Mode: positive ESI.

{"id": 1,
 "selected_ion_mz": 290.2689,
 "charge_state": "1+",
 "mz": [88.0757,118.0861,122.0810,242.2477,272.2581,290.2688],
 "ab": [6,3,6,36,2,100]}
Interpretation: Ion formula C16H36NO3+; adduct and structure open. Class: Organonitrogen compounds.

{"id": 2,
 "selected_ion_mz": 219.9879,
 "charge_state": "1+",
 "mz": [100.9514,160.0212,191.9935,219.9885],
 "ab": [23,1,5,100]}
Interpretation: Ion formula C10H6NOS2+; adduct and structure open. May be an in-source fragment.

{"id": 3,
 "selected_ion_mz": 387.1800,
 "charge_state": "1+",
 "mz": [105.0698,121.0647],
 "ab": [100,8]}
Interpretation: Peaks explained: 121.0647 C8H9O+, 105.0698 C8H9+. Ion formula C22H27O6+; adduct and structure open.

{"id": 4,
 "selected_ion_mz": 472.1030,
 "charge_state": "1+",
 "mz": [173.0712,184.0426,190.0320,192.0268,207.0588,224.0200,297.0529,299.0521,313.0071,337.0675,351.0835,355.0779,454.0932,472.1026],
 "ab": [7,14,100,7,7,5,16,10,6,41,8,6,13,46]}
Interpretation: Peaks explained: 337.0675 C15H17N2O3S2+, 297.0529 C12H13N2O5S+, 190.0320 C10H8NOS+, 184.0426 C8H10NO2S+. Ion C19H26N3O5S3+, likely [M+H]+ of C19H25N3O5S3; structure open. Class: Carboxylic acids and derivatives.

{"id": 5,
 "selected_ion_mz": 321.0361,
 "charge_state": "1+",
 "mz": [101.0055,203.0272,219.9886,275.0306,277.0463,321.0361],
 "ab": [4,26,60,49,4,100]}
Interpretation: Fragment formulas: 275.0306 C13H11N2OS2+, 219.9886 C10H6NOS2+. Ion C14H13N2O3S2+, likely [M+H]+ of C14H12N2O3S2; structure open. Class: Carboxylic acids and derivatives.
Structure candidates for C14H12N2O3S2 [M+H]+, most likely first: 0.15 CC1(C(=O)O)CSC(c2csc(-c3ccccc3O)n2)=N1 (in silico); 0.85 other

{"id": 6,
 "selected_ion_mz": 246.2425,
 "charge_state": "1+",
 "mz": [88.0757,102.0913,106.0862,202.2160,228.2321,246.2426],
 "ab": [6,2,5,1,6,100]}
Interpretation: Ion formula C14H32NO2+; adduct and structure open.

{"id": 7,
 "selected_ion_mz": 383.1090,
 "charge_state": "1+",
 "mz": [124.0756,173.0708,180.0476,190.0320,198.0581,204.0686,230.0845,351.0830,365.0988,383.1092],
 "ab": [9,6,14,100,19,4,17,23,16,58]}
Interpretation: Fragments: 365.0988 C17H21N2O3S2+, 351.0830 C16H19N2O3S2+, 230.0845 C10H16NO3S+, 198.0581 C9H12NO2S+, 190.0320 C10H8NOS+, 180.0476 C9H10NOS+. Ion C17H23N2O4S2+, likely [M+H]+ of C17H22N2O4S2; structure open.
Structure candidates for C17H22N2O4S2 [M+H]+, most likely first: 0.11 COC(=O)CCC(O)C1CSC(C2CSC(c3ccccc3O)=N2)N1 (in silico); 0.07 COC(=O)C(C)C(O)C1CSC(C2CSC(c3ccccc3O)=N2)N1 (in silico); 0.82 other

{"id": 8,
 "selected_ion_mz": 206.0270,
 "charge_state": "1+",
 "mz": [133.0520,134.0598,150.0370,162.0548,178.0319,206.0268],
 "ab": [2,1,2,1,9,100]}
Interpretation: Peaks explained: 178.0319 C9H8NOS+, 150.0370 C8H8NS+, 134.0598 C8H8NO+. Ion formula C10H8NO2S+; adduct and structure open.

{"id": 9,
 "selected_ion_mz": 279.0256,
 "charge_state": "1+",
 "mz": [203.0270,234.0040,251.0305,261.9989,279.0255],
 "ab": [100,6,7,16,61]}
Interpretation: Ion C12H11N2O2S2+, likely [M+H]+ of C12H10N2O2S2; structure open.
Structure candidates for C12H10N2O2S2 [M+H]+, most likely first: 0.15 Oc1ccccc1-c1nc(C2=NC(O)CS2)cs1 (in silico); 0.85 other

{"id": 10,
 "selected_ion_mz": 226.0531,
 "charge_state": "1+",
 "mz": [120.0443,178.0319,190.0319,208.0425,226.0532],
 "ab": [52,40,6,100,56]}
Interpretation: Ion C10H12NO3S+, likely [M+H]+ of C10H11NO3S; structure open.
Structure candidates for C10H11NO3S [M+H]+, most likely first: 0.05 OCC1N=C(c2ccccc2O)SC1O (in silico); 0.04 Oc1ccccc1C1=NC(C(O)O)CS1 (in silico); 0.03 OCC1(O)CSC(c2ccccc2O)=N1 (in silico); 0.88 other

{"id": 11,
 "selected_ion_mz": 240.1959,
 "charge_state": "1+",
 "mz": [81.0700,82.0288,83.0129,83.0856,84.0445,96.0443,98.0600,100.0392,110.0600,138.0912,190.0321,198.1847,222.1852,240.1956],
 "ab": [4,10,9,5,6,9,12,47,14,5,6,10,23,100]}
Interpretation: Peaks explained: 222.1852 C14H24NO+, 198.1847 C12H24NO+, 110.0600 C6H8NO+, 100.0392 C4H6NO2+, 98.0600 C5H8NO+, 82.0288 C4H4NO+. Ion formula C14H26NO2+; adduct and structure open.

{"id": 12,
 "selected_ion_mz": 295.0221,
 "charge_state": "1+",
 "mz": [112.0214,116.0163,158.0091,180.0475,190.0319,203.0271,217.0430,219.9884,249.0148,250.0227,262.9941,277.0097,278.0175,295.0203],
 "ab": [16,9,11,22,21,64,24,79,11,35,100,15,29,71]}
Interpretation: Ion C12H11N2O3S2+, likely [M+H]+ of C12H10N2O3S2; structure open.

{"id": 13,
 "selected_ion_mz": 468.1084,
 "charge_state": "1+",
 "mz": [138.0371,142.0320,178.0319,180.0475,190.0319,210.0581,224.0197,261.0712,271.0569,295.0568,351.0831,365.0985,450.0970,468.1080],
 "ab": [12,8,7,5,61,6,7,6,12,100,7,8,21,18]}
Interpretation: Fragment formulas: 450.0970 C20H24N3O3S3+, 365.0985 C17H21N2O3S2+, 295.0568 C13H15N2O2S2+, 190.0319 C10H8NOS+, 142.0320 C6H8NOS+, 138.0371 C7H8NS+. Ion C20H26N3O4S3+, likely [M+H]+ of C20H25N3O4S3; structure open.

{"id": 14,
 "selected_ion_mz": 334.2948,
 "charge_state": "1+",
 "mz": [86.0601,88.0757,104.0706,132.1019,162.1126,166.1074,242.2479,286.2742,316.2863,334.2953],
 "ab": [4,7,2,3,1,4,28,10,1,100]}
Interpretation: Fragment formulas: 286.2742 C17H36NO2+, 242.2479 C15H32NO+, 166.1074 C6H16NO4+, 132.1019 C6H14NO2+, 88.0757 C4H10NO+, 86.0601 C4H8NO+. Ion C18H40NO4+, likely [M+H]+ of C18H39NO4; structure open.
Structure candidates for C18H39NO4 [M+H]+, most likely first: 0.12 CCCCCCCCCCCC[N+]([O-])(CCO)CCOCCO (in silico); 0.11 3-[2,3-dihydroxypropyl(dodecyl)amino]propane-1,2-diol, CCCCCCCCCCCCN(CC(O)CO)CC(O)CO; 0.77 other

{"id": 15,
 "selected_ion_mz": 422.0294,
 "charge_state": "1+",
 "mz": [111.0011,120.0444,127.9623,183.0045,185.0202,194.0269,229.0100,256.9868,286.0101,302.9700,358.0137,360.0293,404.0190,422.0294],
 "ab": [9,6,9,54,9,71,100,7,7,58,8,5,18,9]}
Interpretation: Fragments: 404.0190 C17H14N3O3S3+, 194.0269 C9H8NO2S+, 185.0202 C7H9N2S2+, 183.0045 C7H7N2S2+. Ion C17H16N3O4S3+, likely [M+H]+ of C17H15N3O4S3; structure open.

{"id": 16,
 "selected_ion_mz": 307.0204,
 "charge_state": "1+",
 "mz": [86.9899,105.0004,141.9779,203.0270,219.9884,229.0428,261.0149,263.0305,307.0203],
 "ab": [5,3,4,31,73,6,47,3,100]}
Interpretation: Assigned ions: 261.0149 C12H9N2OS2+, 229.0428 C12H9N2OS+, 219.9884 C10H6NOS2+, 203.0270 C10H7N2OS+. Ion formula C13H11N2O3S2+; adduct and structure open. Class: Carboxylic acids and derivatives.

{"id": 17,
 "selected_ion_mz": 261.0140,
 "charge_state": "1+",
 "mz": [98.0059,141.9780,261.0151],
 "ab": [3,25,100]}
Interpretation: Fragment formulas: 141.9780 C5H4NS2+, 98.0059 C4H4NS+. Ion formula C12H9N2OS2+; adduct and structure open. Class: Azoles. May be an in-source fragment.

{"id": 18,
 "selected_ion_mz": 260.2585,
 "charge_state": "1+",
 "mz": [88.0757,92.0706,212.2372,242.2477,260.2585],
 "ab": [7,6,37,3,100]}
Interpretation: Ion formula C15H34NO2+; adduct and structure open.
Structure candidates, most likely first: 0.25 N-(2-hydroxyethyl)-N-methyldodecan-1-amine oxide, CCCCCCCCCCCC[N+](C)([O-])CCO as [M+H]+; 0.17 dodecyl-bis(hydroxymethyl)-methylazanium, CCCCCCCCCCCC[N+](C)(CO)CO as [M]+; 0.58 other

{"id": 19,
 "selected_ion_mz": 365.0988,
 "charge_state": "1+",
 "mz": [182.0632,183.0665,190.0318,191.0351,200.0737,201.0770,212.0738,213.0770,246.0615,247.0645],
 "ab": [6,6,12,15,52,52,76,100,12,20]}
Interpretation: Ion formula C17H21N2O3S2+; adduct and structure open. This ion alone may not settle the call.

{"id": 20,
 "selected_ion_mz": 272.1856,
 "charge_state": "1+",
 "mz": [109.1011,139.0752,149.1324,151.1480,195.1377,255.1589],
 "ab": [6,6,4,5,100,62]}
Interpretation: Main product ions: 255.1589 C14H23O4+, 195.1377 C12H19O2+, 151.1480 C11H19+, 149.1324 C11H17+, 139.0752 C8H11O2+, 109.1011 C8H13+. Ion formula C14H26NO4+; adduct and structure open.

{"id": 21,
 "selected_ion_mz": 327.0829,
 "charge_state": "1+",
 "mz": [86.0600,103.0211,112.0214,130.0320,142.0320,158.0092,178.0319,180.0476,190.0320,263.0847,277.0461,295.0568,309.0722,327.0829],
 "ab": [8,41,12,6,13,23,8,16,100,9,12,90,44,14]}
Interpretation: Ion C14H19N2O3S2+, likely [M+H]+ of C14H18N2O3S2; structure open.
Structure candidates for C14H18N2O3S2 [M+H]+, most likely first: 0.20 COC(O)C1CSC(C2CSC(c3ccccc3O)=N2)N1 (in silico); 0.80 other

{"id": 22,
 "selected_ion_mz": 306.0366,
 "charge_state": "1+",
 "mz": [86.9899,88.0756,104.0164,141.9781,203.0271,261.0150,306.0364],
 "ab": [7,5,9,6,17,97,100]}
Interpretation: Ion C13H12N3O2S2+, likely [M+H]+ of C13H11N3O2S2; structure open. Class: Carboxylic acids and derivatives.

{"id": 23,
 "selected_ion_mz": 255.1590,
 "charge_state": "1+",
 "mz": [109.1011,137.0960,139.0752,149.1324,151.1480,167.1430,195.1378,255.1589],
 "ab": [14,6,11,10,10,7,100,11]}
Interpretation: Main product ions: 195.1378 C12H19O2+, 109.1011 C8H13+. Ion formula C14H23O4+; adduct and structure open. Possibly an in-source product of scan 20.

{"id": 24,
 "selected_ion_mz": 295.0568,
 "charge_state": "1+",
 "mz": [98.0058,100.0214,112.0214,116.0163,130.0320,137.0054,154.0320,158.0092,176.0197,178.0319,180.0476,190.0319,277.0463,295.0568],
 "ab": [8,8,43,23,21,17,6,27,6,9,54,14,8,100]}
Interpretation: Ion C13H15N2O2S2+, likely [M+H]+ of C13H14N2O2S2; structure open.

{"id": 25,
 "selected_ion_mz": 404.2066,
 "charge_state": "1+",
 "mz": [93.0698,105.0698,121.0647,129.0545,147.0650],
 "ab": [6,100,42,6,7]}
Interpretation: Ion C22H30NO6+, likely [M+NH4]+ of C22H26O6; structure open.
Structure candidates for C22H26O6 [M+NH4]+, most likely first: 0.47 Cc1ccc(C2OC3COC(c4ccc(C)cc4)OC3C(C(O)CO)O2)cc1; 0.09 Cc1ccc(C2OCC(C(O)C(O)C3COC(c4ccc(C)cc4)O3)O2)cc1; 0.04 Cc1ccccc1C1OC2COC(c3ccccc3C)OC2C(C(O)CO)O1; 0.03 Cc1ccc(C2OCC(C3OC(c4ccc(C)cc4)OC3C(O)CO)O2)cc1; 0.37 other

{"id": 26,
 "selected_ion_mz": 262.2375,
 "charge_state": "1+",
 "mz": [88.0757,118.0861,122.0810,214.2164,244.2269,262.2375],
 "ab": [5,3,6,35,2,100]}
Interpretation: Ion formula C14H32NO3+; adduct and structure open.

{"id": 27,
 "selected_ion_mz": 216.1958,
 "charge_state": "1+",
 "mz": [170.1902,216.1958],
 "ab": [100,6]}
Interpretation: Ion C12H26NO2+, likely [M+H]+ of C12H25NO2; structure open. Class: Carboxylic acids and derivatives.
Structure candidates for C12H25NO2 [M+H]+, most likely first: 0.41 2-aminododecanoic acid, CCCCCCCCCCC(N)C(=O)O; 0.06 CC(C)CCCCCCCC(N)C(=O)O (in silico); 0.53 other

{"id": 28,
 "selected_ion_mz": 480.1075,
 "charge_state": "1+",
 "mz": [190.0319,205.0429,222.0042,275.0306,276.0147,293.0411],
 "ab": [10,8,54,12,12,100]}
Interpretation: Ion C21H26N3O4S3+, likely [M+H]+ of C21H25N3O4S3; structure open.

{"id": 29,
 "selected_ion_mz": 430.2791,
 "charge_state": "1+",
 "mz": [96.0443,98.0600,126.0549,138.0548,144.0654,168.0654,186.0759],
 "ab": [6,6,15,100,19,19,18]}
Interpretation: Ion formula C22H40NO7+; adduct and structure open. Class: Organooxygen compounds.
Structure candidates for C22H41NO8 [M+H-H2O]+, most likely first: 0.09 CCCCCCCCCCCC(O)CC(=O)OC1C(O)C(CO)OC(O)C1NC(C)=O; 0.91 other

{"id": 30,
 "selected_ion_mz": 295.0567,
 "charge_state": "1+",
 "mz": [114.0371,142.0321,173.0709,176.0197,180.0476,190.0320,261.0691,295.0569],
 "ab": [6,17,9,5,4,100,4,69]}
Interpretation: Ion C13H15N2O2S2+, likely [M+H]+ of C13H14N2O2S2; structure open.
Structure candidates for C13H14N2O2S2 [M+H]+, most likely first: 0.20 O=CC1CSC(C2CSC(c3ccccc3O)=N2)N1 (in silico); 0.80 other

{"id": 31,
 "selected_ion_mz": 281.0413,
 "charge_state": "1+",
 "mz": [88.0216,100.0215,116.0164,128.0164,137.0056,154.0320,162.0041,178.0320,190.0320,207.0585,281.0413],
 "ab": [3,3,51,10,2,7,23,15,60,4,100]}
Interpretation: Ion C12H13N2O2S2+, likely [M+H]+ of C12H12N2O2S2; structure open.

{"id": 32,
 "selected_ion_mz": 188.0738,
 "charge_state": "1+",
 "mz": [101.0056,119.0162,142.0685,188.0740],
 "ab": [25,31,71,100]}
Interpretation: Fragments: 142.0685 C7H12NS+, 119.0162 C4H7O2S+. Ion formula C8H14NO2S+; adduct and structure open.
Structure candidates for C8H13NO2S [M+H]+, most likely first: 0.26 4-methyl-2-propan-2-yl-5H-1,3-thiazole-4-carboxylic acid, CC(C)C1=NC(C)(C(=O)O)CS1; 0.06 CCCC1=NC(C)(C(=O)O)CS1 (in silico); 0.68 other

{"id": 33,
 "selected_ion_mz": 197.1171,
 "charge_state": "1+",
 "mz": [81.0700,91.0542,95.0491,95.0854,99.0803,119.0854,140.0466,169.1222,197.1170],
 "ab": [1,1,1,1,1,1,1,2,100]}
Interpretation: Peaks explained: 169.1222 C10H17O2+, 99.0803 C6H11O+, 95.0854 C7H11+. Ion formula C11H17O3+; adduct and structure open.
